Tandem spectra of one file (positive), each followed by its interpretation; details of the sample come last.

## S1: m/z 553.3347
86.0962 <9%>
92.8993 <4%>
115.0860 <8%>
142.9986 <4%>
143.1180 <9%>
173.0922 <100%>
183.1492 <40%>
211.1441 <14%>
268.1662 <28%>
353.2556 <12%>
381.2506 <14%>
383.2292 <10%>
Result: Ion C26H45N6O7+, likely [M+H]+ of C26H44N6O7; structure open. Retention time: 4.3 min.
Annotated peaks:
383.2292 C18H31N4O5+ (C8H14N2O2 lost)
268.1662 C13H22N3O3+
211.1441 C11H19N2O2+
183.1492 C10H19N2O+
173.0922 C7H13N2O3+
143.1180 C7H15N2O+
115.0860 C5H11N2O+
86.0962 C5H12N+

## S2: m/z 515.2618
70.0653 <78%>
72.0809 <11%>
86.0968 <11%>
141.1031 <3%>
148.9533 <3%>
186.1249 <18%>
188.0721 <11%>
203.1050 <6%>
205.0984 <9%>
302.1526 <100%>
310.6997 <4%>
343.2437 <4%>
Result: Ion C25H35N6O6+, likely [M+H]+ of C25H34N6O6; structure open. Retention time: 4.3 min.
Ranked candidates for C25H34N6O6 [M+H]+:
CC(C)C(NC(=O)C(N)CC(N)=O)C(=O)N1CCCC1C(=O)NC(Cc1c[nH]c2ccccc12)C(=O)O (in silico) 17%
something else 83%
Annotated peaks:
86.0968 C5H12N+
72.0809 C4H10N+
70.0653 C4H8N+

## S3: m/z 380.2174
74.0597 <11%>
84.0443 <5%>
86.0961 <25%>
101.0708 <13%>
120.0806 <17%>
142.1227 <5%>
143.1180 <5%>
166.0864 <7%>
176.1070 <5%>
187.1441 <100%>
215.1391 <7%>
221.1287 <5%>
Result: Ion C19H30N3O5+, likely [M+H]+ of C19H29N3O5; structure open. Retention time: 4.4 min.
Ranked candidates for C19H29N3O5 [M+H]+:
Thr-Ile-Phe, CCC(C)C(NC(=O)C(N)C(C)O)C(=O)NC(Cc1ccccc1)C(=O)O 44%
Thr-Leu-Phe, CC(C)CC(NC(=O)C(N)C(C)O)C(=O)NC(Cc1ccccc1)C(=O)O 7%
something else 49%
Annotated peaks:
221.1287 C12H17N2O2+ (C7H13NO3 lost)
215.1391 C10H19N2O3+ (C9H11NO2 lost)
187.1441 C9H19N2O2+ (C10H11NO3 lost)
176.1070 C11H14NO+
166.0864 C9H12NO2+
143.1180 C7H15N2O+
142.1227 C8H16NO+
120.0806 C8H10N+
101.0708 C4H9N2O+
86.0961 C5H12N+
84.0443 C4H6NO+
74.0597 C3H8NO+

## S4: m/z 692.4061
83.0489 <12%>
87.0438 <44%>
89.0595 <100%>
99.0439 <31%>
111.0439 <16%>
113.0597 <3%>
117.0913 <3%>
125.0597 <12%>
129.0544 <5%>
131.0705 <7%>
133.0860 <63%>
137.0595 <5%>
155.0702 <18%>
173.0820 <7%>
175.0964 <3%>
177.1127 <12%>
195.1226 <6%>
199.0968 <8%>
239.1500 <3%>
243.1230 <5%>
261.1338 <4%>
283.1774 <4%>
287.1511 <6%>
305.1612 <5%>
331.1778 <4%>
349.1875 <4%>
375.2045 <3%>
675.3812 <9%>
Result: Ion C30H62NO16+, likely [M+NH4]+ of C30H58O16; structure open. Retention time: 4.4 min.
Annotated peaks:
675.3812 C30H59O16+ (NH3 lost)
243.1230 C12H19O5+
199.0968 C10H15O4+
195.1226 C8H19O5+
177.1127 C8H17O4+
155.0702 C8H11O3+
137.0595 C8H9O2+
133.0860 C6H13O3+
131.0705 C6H11O3+
129.0544 C6H9O3+
125.0597 C7H9O2+
111.0439 C6H7O2+
99.0439 C5H7O2+
89.0595 C4H9O2+
87.0438 C4H7O2+
83.0489 C5H7O+

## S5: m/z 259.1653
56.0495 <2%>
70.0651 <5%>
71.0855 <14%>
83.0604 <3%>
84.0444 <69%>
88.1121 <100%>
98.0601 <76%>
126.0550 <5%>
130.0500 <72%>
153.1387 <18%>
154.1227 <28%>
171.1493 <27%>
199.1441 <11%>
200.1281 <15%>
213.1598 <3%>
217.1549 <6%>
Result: Ion C12H23N2O4+, likely [M+H]+ of C12H22N2O4; structure open. Retention time: 4.4 min.
Ranked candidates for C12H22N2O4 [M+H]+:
CCCCCNC(=O)CCC(NC(C)=O)C(=O)O (in silico) 9%
CC(=O)NC(CCC(=O)NCCC(C)C)C(=O)O (in silico) 4%
something else 87%
Annotated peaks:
217.1549 C10H21N2O3+ (C2H2O lost)
200.1281 C10H18NO3+ (C2H5NO lost)
199.1441 C10H19N2O2+ (C2H4O2 lost)
171.1493 C9H19N2O+ (C3H4O3 lost)
154.1227 C9H16NO+ (C3H7NO3 lost)
153.1387 C9H17N2+ (C3H6O4 lost)
130.0500 C5H8NO3+ (C7H15NO lost)
126.0550 C6H8NO2+ (C6H15NO2 lost)
98.0601 C5H8NO+ (C7H15NO3 lost)
88.1121 C5H14N+ (C7H9NO4 lost)
84.0444 C4H6NO+ (C8H17NO3 lost)
71.0855 C5H11+ (C7H12N2O4 lost)
70.0651 C4H8N+ (C8H15NO4 lost)

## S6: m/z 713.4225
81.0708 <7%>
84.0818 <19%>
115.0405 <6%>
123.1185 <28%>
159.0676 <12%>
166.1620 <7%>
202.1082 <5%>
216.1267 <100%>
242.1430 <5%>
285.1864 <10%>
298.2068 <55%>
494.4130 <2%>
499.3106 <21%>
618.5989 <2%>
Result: No confident match or formula. Retention time: 4.4 min.

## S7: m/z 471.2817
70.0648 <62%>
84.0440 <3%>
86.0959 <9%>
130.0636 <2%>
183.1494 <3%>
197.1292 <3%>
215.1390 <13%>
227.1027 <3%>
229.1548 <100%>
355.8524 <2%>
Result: Composition C22H39N4O7+; not identified further. Retention time: 4.4 min.
Annotated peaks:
229.1548 C11H21N2O3+
215.1390 C10H19N2O3+
86.0959 C5H12N+
70.0648 C4H8N+

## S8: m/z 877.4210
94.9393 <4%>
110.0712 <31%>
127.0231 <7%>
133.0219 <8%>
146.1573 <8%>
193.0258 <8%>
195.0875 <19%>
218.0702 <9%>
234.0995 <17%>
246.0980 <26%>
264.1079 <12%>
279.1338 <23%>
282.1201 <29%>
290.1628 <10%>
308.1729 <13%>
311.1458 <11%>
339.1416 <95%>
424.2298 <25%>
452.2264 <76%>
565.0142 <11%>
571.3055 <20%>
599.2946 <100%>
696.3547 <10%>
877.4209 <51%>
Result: No confident match or formula. Retention time: 4.4 min.

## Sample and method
Organism: Amycolatopsis japonicum
Acquired on: Orbitrap ID-X
Preparation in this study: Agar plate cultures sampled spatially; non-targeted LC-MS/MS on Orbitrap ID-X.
Setting: agar plate
Genotype: EDDS gene deletion mutant
Study: Spatial Metabolomics of Amycolatopsis japonicum and different soil strain interactions
Keywords: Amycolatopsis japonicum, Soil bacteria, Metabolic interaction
